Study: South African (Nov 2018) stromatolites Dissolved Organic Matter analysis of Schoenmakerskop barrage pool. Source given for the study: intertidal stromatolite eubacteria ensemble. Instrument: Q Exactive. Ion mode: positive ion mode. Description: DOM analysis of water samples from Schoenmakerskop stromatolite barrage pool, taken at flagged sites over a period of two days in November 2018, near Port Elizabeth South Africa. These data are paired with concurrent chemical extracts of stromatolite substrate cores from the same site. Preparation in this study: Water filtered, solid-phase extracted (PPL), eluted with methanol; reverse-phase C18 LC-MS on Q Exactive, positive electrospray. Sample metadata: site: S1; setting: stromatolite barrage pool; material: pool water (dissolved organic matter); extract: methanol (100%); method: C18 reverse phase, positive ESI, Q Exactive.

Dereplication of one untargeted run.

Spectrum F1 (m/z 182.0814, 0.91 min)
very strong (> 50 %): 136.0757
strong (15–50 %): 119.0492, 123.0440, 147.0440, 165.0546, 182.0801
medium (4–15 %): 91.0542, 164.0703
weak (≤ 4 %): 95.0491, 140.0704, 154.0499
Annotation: [M+H]+, C9H11NO3, NC(Cc1ccc(O)cc1)C(=O)O, Tyrosine [level 2]. Class: Organic acids and derivatives > Carboxylic acids and derivatives.
Assigned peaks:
- m/z 182.0801 C9H12NO3+ precursor
- m/z 165.0546 C9H9O3+
- m/z 147.0440 C9H7O2+
- m/z 136.0757 C8H10NO+
- m/z 123.0440 C7H7O2+
- m/z 119.0492 C8H7O+
- m/z 95.0491 C6H7O+
- m/z 91.0542 C7H7+

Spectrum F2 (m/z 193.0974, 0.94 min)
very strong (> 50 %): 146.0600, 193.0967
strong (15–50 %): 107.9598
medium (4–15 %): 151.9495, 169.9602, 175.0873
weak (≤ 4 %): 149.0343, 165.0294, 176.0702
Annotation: The ion is C10H13N2O2+. Estimated probability 0.99.
Assigned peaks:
- m/z 193.0967 C10H13N2O2+ precursor
- m/z 175.0873 C10H11N2O+
- m/z 146.0600 C9H8NO+

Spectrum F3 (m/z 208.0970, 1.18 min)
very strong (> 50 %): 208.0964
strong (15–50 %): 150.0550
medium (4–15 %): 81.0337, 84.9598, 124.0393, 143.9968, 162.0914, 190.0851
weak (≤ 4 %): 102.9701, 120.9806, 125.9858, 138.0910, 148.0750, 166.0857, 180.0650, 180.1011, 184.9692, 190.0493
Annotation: The ion is C11H14NO3+. Estimated probability 0.98.
Assigned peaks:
- m/z 208.0964 C11H14NO3+ precursor
- m/z 180.1011 C10H14NO2+
- m/z 180.0650 C9H10NO3+
- m/z 166.0857 C9H12NO2+
- m/z 162.0914 C10H12NO+
- m/z 150.0550 C8H8NO2+
- m/z 148.0750 C9H10NO+
- m/z 138.0910 C8H12NO+
- m/z 124.0393 C6H6NO2+
- m/z 81.0337 C5H5O+

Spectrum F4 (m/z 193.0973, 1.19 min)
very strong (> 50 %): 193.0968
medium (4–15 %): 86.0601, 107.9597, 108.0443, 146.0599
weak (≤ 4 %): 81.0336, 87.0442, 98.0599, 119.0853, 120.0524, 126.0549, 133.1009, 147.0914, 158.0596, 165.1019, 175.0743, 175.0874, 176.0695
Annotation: The ion is C10H13N2O2+. Estimated probability 0.97.
Assigned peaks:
- m/z 193.0968 C10H13N2O2+ precursor
- m/z 175.0874 C10H11N2O+
- m/z 165.1019 C9H13N2O+
- m/z 158.0596 C10H8NO+
- m/z 147.0914 C9H11N2+
- m/z 146.0599 C9H8NO+
- m/z 126.0549 C6H8NO2+
- m/z 119.0853 C9H11+
- m/z 108.0443 C6H6NO+
- m/z 98.0599 C5H8NO+
- m/z 87.0442 C4H7O2+
- m/z 86.0601 C4H8NO+
- m/z 81.0336 C5H5O+

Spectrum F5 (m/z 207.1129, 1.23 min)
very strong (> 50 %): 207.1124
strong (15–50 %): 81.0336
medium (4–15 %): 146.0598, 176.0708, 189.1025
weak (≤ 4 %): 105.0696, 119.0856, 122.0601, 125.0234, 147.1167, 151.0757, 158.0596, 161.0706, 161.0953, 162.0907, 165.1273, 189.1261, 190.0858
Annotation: The ion is C11H15N2O2+. Estimated probability 0.98.
Assigned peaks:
- m/z 207.1124 C11H15N2O2+ precursor
- m/z 190.0858 C11H12NO2+
- m/z 189.1025 C11H13N2O+
- m/z 176.0708 C10H10NO2+
- m/z 162.0907 C10H12NO+
- m/z 161.0706 C9H9N2O+
- m/z 158.0596 C10H8NO+
- m/z 151.0757 C9H11O2+
- m/z 146.0598 C9H8NO+
- m/z 122.0601 C7H8NO+
- m/z 119.0856 C9H11+
- m/z 105.0696 C8H9+
- m/z 81.0336 C5H5O+

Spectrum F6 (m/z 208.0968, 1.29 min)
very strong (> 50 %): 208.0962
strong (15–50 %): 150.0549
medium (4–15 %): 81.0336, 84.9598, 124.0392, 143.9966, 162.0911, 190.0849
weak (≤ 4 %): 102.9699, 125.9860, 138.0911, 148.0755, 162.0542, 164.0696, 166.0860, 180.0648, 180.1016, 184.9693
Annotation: The ion is C11H14NO3+. Estimated probability 0.98.
Assigned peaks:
- m/z 208.0962 C11H14NO3+ precursor
- m/z 180.1016 C10H14NO2+
- m/z 180.0648 C9H10NO3+
- m/z 166.0860 C9H12NO2+
- m/z 164.0696 C9H10NO2+
- m/z 162.0911 C10H12NO+
- m/z 162.0542 C9H8NO2+
- m/z 150.0549 C8H8NO2+
- m/z 148.0755 C9H10NO+
- m/z 138.0911 C8H12NO+
- m/z 124.0392 C6H6NO2+
- m/z 81.0336 C5H5O+

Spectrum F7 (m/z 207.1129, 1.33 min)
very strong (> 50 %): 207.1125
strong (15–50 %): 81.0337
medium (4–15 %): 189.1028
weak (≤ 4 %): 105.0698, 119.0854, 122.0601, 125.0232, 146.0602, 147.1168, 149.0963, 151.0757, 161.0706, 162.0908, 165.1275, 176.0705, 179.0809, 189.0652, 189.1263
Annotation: The ion is C11H15N2O2+. Estimated probability 0.98.
Assigned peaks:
- m/z 207.1125 C11H15N2O2+ precursor
- m/z 189.1028 C11H13N2O+
- m/z 179.0809 C9H11N2O2+
- m/z 176.0705 C10H10NO2+
- m/z 162.0908 C10H12NO+
- m/z 161.0706 C9H9N2O+
- m/z 151.0757 C9H11O2+
- m/z 149.0963 C10H13O+
- m/z 146.0602 C9H8NO+
- m/z 122.0601 C7H8NO+
- m/z 119.0854 C9H11+
- m/z 105.0698 C8H9+
- m/z 81.0337 C5H5O+

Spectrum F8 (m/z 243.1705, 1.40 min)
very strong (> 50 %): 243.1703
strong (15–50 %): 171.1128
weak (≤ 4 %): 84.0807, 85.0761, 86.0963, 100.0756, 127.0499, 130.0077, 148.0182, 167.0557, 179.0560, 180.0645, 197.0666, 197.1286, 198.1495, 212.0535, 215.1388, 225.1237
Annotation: The ion is C12H23N2O3+. Another ion of the same compound would help confirm this. Estimated probability 0.94.
Assigned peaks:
- m/z 243.1703 C12H23N2O3+ precursor
- m/z 215.1388 C10H19N2O3+
- m/z 198.1495 C11H20NO2+
- m/z 197.1286 C10H17N2O2+
- m/z 171.1128 C8H15N2O2+
- m/z 127.0499 C5H7N2O2+
- m/z 100.0756 C5H10NO+
- m/z 86.0963 C5H12N+
- m/z 85.0761 C4H9N2+
- m/z 84.0807 C5H10N+

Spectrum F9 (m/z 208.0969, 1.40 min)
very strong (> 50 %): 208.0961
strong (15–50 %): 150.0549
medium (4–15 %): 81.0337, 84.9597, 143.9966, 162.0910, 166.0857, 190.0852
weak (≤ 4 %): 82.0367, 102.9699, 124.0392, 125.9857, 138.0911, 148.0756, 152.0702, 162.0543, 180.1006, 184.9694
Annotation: The ion is C11H14NO3+. Estimated probability 0.98.
Assigned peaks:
- m/z 208.0961 C11H14NO3+ precursor
- m/z 166.0857 C9H12NO2+
- m/z 162.0910 C10H12NO+
- m/z 162.0543 C9H8NO2+
- m/z 152.0702 C8H10NO2+
- m/z 150.0549 C8H8NO2+
- m/z 148.0756 C9H10NO+
- m/z 138.0911 C8H12NO+
- m/z 124.0392 C6H6NO2+
- m/z 81.0337 C5H5O+

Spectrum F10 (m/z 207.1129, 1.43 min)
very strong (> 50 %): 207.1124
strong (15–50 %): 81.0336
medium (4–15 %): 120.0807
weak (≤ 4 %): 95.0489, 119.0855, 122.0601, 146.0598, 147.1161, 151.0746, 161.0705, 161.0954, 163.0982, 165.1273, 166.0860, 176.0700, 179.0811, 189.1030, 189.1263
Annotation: The ion is C11H15N2O2+. Estimated probability 0.98.
Assigned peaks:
- m/z 207.1124 C11H15N2O2+ precursor
- m/z 189.1030 C11H13N2O+
- m/z 179.0811 C9H11N2O2+
- m/z 176.0700 C10H10NO2+
- m/z 166.0860 C9H12NO2+
- m/z 161.0705 C9H9N2O+
- m/z 151.0746 C9H11O2+
- m/z 146.0598 C9H8NO+
- m/z 122.0601 C7H8NO+
- m/z 120.0807 C8H10N+
- m/z 119.0855 C9H11+
- m/z 95.0489 C6H7O+
- m/z 81.0336 C5H5O+

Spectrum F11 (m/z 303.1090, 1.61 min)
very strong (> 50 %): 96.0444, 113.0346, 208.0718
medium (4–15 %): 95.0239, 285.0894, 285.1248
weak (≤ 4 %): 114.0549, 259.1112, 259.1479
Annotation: Best formula C14H14N4O4 as [M+H]+; not identified further.
Assigned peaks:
- m/z 208.0718 C9H10N3O3+
- m/z 113.0346 C4H5N2O2+
- m/z 96.0444 C5H6NO+
- m/z 95.0239 C4H3N2O+

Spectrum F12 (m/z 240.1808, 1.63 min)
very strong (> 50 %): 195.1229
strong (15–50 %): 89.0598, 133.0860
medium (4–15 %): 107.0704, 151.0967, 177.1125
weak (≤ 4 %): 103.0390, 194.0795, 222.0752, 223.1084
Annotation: Likely formula C10H22O5 ([M+NH4]+, ion C10H26NO5+). Estimated probability 0.94.
Candidates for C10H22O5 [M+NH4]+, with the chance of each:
- 0.43 3,6,9,12-Tetraoxatetradecan-1-ol, CCOCCOCCOCCOCCO
- 0.57 other
Assigned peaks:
- m/z 195.1229 C8H19O5+
- m/z 177.1125 C8H17O4+
- m/z 151.0967 C6H15O4+
- m/z 107.0704 C4H11O3+
- m/z 89.0598 C4H9O2+

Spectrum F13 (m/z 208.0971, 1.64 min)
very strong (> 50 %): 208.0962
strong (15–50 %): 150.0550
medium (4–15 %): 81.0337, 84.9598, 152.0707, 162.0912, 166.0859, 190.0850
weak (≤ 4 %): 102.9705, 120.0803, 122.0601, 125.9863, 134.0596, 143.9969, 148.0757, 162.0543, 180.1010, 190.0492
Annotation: The ion is C11H14NO3+. Estimated probability 0.98.
Assigned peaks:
- m/z 208.0962 C11H14NO3+ precursor
- m/z 180.1010 C10H14NO2+
- m/z 166.0859 C9H12NO2+
- m/z 162.0912 C10H12NO+
- m/z 162.0543 C9H8NO2+
- m/z 152.0707 C8H10NO2+
- m/z 150.0550 C8H8NO2+
- m/z 148.0757 C9H10NO+
- m/z 134.0596 C8H8NO+
- m/z 122.0601 C7H8NO+
- m/z 120.0803 C8H10N+
- m/z 81.0337 C5H5O+

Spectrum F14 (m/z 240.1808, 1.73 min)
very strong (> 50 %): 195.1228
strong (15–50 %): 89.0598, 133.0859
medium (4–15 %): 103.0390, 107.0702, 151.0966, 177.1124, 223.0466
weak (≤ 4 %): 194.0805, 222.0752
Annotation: Likely formula C10H22O5 ([M+NH4]+, ion C10H26NO5+). Likely class: Organooxygen compounds. Estimated probability 0.94.
Candidates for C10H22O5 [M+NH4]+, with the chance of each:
- 0.43 3,6,9,12-Tetraoxatetradecan-1-ol, CCOCCOCCOCCOCCO
- 0.57 other
Assigned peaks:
- m/z 195.1228 C8H19O5+
- m/z 177.1124 C8H17O4+
- m/z 151.0966 C6H15O4+
- m/z 107.0702 C4H11O3+
- m/z 103.0390 C4H7O3+
- m/z 89.0598 C4H9O2+

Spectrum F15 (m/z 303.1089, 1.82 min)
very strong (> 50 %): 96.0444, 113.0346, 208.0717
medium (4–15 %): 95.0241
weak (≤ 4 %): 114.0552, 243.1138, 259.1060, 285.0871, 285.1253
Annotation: Formula C14H14N4O4 ([M+H]+), rings plus double bonds: 10. No structure assigned.
Assigned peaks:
- m/z 208.0717 C9H10N3O3+
- m/z 113.0346 C4H5N2O2+
- m/z 96.0444 C5H6NO+
- m/z 95.0241 C4H3N2O+

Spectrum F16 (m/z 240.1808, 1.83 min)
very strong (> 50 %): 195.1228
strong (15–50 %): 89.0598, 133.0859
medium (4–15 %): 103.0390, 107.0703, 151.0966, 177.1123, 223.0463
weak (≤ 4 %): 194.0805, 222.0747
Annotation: Likely formula C10H22O5 ([M+NH4]+, ion C10H26NO5+). Likely class: Organooxygen compounds. Estimated probability 0.94.
Candidates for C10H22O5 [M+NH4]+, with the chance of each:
- 0.43 3,6,9,12-Tetraoxatetradecan-1-ol, CCOCCOCCOCCOCCO
- 0.57 other
Assigned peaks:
- m/z 195.1228 C8H19O5+
- m/z 177.1123 C8H17O4+
- m/z 151.0966 C6H15O4+
- m/z 107.0703 C4H11O3+
- m/z 103.0390 C4H7O3+
- m/z 89.0598 C4H9O2+

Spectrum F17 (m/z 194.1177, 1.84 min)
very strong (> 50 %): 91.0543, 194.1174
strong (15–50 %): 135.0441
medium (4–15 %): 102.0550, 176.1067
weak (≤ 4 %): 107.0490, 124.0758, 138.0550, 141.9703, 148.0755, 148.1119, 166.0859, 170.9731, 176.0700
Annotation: The ion is C11H16NO2+. Estimated probability 0.99.
Assigned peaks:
- m/z 194.1174 C11H16NO2+ precursor
- m/z 176.1067 C11H14NO+
- m/z 135.0441 C8H7O2+
- m/z 102.0550 C4H8NO2+
- m/z 91.0543 C7H7+

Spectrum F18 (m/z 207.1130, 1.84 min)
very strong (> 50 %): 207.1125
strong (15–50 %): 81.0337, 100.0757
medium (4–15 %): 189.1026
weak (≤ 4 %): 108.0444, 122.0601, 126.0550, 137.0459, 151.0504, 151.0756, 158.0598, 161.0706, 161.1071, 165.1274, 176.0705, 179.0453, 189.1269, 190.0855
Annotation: The ion is C11H15N2O2+. Estimated probability 0.98.
Assigned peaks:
- m/z 207.1125 C11H15N2O2+ precursor
- m/z 190.0855 C11H12NO2+
- m/z 189.1026 C11H13N2O+
- m/z 176.0705 C10H10NO2+
- m/z 161.1071 C10H13N2+
- m/z 161.0706 C9H9N2O+
- m/z 158.0598 C10H8NO+
- m/z 151.0756 C9H11O2+
- m/z 151.0504 C7H7N2O2+
- m/z 126.0550 C6H8NO2+
- m/z 122.0601 C7H8NO+
- m/z 108.0444 C6H6NO+
- m/z 100.0757 C5H10NO+
- m/z 81.0337 C5H5O+

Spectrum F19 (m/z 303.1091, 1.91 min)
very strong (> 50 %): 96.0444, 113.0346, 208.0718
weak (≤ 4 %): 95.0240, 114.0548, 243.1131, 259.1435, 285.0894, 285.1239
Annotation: Ion C14H15N4O4+; neutral C14H14N4O4, RDBE 10; structure open.
Assigned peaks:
- m/z 208.0718 C9H10N3O3+
- m/z 113.0346 C4H5N2O2+
- m/z 96.0444 C5H6NO+

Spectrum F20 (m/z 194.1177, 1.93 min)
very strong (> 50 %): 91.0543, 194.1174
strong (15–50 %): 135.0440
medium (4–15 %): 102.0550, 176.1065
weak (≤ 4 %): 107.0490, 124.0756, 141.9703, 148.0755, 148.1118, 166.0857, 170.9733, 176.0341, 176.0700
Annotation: The ion is C11H16NO2+. Estimated probability 0.99.
Assigned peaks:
- m/z 194.1174 C11H16NO2+ precursor
- m/z 176.1065 C11H14NO+
- m/z 148.1118 C10H14N+
- m/z 135.0440 C8H7O2+
- m/z 102.0550 C4H8NO2+
- m/z 91.0543 C7H7+

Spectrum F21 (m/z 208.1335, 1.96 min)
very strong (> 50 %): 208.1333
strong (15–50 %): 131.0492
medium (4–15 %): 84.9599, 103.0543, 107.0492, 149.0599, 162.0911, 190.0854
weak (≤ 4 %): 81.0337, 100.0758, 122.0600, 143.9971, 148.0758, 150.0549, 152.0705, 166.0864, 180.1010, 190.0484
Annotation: The ion is C12H18NO2+. Estimated probability 1.00.
Assigned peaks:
- m/z 208.1333 C12H18NO2+ precursor
- m/z 180.1010 C10H14NO2+
- m/z 166.0864 C9H12NO2+
- m/z 162.0911 C10H12NO+
- m/z 152.0705 C8H10NO2+
- m/z 150.0549 C8H8NO2+
- m/z 149.0599 C9H9O2+
- m/z 148.0758 C9H10NO+
- m/z 131.0492 C9H7O+
- m/z 122.0600 C7H8NO+
- m/z 107.0492 C7H7O+
- m/z 103.0543 C8H7+
- m/z 100.0758 C5H10NO+
- m/z 81.0337 C5H5O+

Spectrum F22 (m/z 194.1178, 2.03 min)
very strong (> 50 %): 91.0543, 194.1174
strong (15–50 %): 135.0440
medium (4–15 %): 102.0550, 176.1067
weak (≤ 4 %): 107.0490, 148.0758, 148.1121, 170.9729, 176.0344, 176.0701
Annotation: The ion is C11H16NO2+. Estimated probability 0.99.
Assigned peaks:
- m/z 194.1174 C11H16NO2+ precursor
- m/z 176.1067 C11H14NO+
- m/z 148.1121 C10H14N+
- m/z 135.0440 C8H7O2+
- m/z 102.0550 C4H8NO2+
- m/z 91.0543 C7H7+

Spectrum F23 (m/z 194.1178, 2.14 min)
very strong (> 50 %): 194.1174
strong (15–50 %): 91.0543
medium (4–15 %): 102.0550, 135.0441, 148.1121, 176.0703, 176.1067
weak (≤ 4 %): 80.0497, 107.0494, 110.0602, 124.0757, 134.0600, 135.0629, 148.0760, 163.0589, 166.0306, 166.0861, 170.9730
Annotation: Likely formula C11H15NO2 ([M+H]+, ion C11H16NO2+). Estimated probability 0.95.
Assigned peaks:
- m/z 194.1174 C11H16NO2+ precursor
- m/z 176.1067 C11H14NO+
- m/z 166.0861 C9H12NO2+
- m/z 148.1121 C10H14N+
- m/z 148.0760 C9H10NO+
- m/z 135.0441 C8H7O2+
- m/z 134.0600 C8H8NO+
- m/z 124.0757 C7H10NO+
- m/z 107.0494 C7H7O+
- m/z 102.0550 C4H8NO2+
- m/z 91.0543 C7H7+
- m/z 80.0497 C5H6N+

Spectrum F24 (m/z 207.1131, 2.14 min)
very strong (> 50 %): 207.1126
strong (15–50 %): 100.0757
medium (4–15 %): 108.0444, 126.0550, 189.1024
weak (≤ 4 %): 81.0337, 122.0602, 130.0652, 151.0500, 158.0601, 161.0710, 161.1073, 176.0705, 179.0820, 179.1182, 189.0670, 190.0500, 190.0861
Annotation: The ion is C11H15N2O2+. Estimated probability 0.98.
Assigned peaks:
- m/z 207.1126 C11H15N2O2+ precursor
- m/z 189.1024 C11H13N2O+
- m/z 179.0820 C9H11N2O2+
- m/z 176.0705 C10H10NO2+
- m/z 161.1073 C10H13N2+
- m/z 161.0710 C9H9N2O+
- m/z 158.0601 C10H8NO+
- m/z 126.0550 C6H8NO2+
- m/z 108.0444 C6H6NO+
- m/z 100.0757 C5H10NO+

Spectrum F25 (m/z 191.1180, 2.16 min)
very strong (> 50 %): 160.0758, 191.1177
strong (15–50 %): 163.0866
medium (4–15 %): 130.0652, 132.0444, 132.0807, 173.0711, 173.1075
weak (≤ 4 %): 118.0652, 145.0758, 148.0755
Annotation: [M+H]+ of alline (C11H14N2O); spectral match. CN1CCC2(O)c3ccccc3NC12. Class: Indoles and derivatives.
Assigned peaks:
- m/z 191.1177 C11H15N2O+ precursor
- m/z 173.1075 C11H13N2+
- m/z 160.0758 C10H10NO+
- m/z 148.0755 C9H10NO+
- m/z 132.0807 C9H10N+
- m/z 132.0444 C8H6NO+
- m/z 130.0652 C9H8N+
- m/z 118.0652 C8H8N+

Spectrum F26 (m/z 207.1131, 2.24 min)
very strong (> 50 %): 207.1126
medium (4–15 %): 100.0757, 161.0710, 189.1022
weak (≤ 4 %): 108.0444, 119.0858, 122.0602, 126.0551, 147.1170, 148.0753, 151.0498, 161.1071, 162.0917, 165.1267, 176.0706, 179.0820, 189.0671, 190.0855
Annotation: The ion is C11H15N2O2+. Estimated probability 0.98.
Assigned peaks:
- m/z 207.1126 C11H15N2O2+ precursor
- m/z 190.0855 C11H12NO2+
- m/z 189.1022 C11H13N2O+
- m/z 179.0820 C9H11N2O2+
- m/z 176.0706 C10H10NO2+
- m/z 162.0917 C10H12NO+
- m/z 161.1071 C10H13N2+
- m/z 161.0710 C9H9N2O+
- m/z 151.0498 C7H7N2O2+
- m/z 148.0753 C9H10NO+
- m/z 126.0551 C6H8NO2+
- m/z 122.0602 C7H8NO+
- m/z 119.0858 C9H11+
- m/z 108.0444 C6H6NO+
- m/z 100.0757 C5H10NO+

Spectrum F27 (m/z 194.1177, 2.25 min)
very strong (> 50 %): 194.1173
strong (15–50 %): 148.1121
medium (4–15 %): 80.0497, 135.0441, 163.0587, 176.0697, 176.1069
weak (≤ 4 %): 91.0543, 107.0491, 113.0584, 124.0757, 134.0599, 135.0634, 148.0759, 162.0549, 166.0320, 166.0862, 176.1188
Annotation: Likely formula C11H15NO2 ([M+H]+, ion C11H16NO2+). Estimated probability 0.92.
Assigned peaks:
- m/z 194.1173 C11H16NO2+ precursor
- m/z 176.1069 C11H14NO+
- m/z 166.0862 C9H12NO2+
- m/z 148.1121 C10H14N+
- m/z 148.0759 C9H10NO+
- m/z 135.0441 C8H7O2+
- m/z 134.0599 C8H8NO+
- m/z 124.0757 C7H10NO+
- m/z 107.0491 C7H7O+
- m/z 91.0543 C7H7+
- m/z 80.0497 C5H6N+

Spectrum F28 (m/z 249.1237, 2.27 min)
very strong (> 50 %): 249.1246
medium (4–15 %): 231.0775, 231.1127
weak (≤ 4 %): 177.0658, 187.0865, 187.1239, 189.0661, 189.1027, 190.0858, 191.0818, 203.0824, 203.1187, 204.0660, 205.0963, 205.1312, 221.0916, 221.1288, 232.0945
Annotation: The ion is C13H17N2O3+. Estimated probability 1.00.
Assigned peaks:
- m/z 249.1246 C13H17N2O3+ precursor
- m/z 231.1127 C13H15N2O2+
- m/z 221.1288 C12H17N2O2+
- m/z 221.0916 C11H13N2O3+
- m/z 205.0963 C11H13N2O2+
- m/z 204.0660 C11H10NO3+
- m/z 203.1187 C12H15N2O+
- m/z 203.0824 C11H11N2O2+
- m/z 191.0818 C10H11N2O2+
- m/z 190.0858 C11H12NO2+
- m/z 189.1027 C11H13N2O+
- m/z 189.0661 C10H9N2O2+
- m/z 187.1239 C12H15N2+
- m/z 187.0865 C11H11N2O+
- m/z 177.0658 C9H9N2O2+

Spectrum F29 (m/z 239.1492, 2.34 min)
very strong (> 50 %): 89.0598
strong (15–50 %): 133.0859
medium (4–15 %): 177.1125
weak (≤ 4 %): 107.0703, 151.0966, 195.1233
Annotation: The ion is C10H23O6+. Likely class: Organooxygen compounds. Possibly formed in the source. Estimated probability 1.00.
Assigned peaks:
- m/z 177.1125 C8H17O4+
- m/z 133.0859 C6H13O3+
- m/z 89.0598 C4H9O2+
